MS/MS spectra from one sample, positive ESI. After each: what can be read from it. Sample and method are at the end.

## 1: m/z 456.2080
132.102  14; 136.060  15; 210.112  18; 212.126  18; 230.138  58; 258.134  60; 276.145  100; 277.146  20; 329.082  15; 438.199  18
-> Likely formula C18H33NO12 ([M+H]+, ion C18H34NO12+). Estimated probability 0.96. Elutes at 0.4 min.
Possible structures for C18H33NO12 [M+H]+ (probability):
- CC(C)CC(NCC1(O)OCC(O)C(OC2OC(CO)C(O)C(O)C2O)C1O)C(=O)O: 23%
- CC(C)CC(NCC1(O)OC(CO)C(OC2OC(CO)C(O)C(O)C2O)C1O)C(=O)O: 13%
- other: 64%
Peak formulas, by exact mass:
- m/z 132.102 C6H14NO2+
- m/z 136.060 C4H10NO4+
- m/z 210.112 C11H16NO3+
- m/z 230.138 C11H20NO4+
- m/z 258.134 C12H20NO5+
- m/z 276.145 C12H22NO6+

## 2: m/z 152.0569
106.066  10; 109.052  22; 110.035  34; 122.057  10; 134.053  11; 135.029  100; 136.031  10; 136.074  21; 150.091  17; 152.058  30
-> The ion is C5H6N5O+. Estimated probability 1.00. Elutes at 0.4 min.
Peak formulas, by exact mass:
- m/z 110.035 C4H4N3O+
- m/z 135.029 C5H3N4O+
- m/z 152.058 C5H6N5O+ (precursor)

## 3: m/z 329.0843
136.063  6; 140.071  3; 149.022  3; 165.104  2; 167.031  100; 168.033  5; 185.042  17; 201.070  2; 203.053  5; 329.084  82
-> Likely formula C12H18O9 ([M+Na]+, ion C12H18NaO9+). Estimated probability 0.95. Elutes at 0.3 min.
Possible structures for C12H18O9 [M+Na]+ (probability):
- CC1OC(CO)=C(OC2OC(CO)C(O)C(O)C2O)C1=O: 6%
- Penicitriketo, CC(=O)C1(O)C=C(OC2OC(CO)C(O)C(O)C2O)CO1: 4%
- CC1=C(OC2OC(CO)C(O)C(O)C2O)C(=O)C(O)CO1 (in silico): 3%
- other: 87%
Peak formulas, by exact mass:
- m/z 167.031 C6H8NaO4+
- m/z 185.042 C6H10NaO5+
- m/z 203.053 C6H12NaO6+
- m/z 329.084 C12H18NaO9+ (precursor)

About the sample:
Source given for the study: food metagenome
MS platform: maXis
Preparation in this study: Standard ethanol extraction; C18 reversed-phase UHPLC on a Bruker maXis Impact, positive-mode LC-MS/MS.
Extract: ethanol
Material: steak crostini bread
Method: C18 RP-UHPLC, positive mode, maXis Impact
Project: GFOP - Food - Plate10 complex condiments
MassIVE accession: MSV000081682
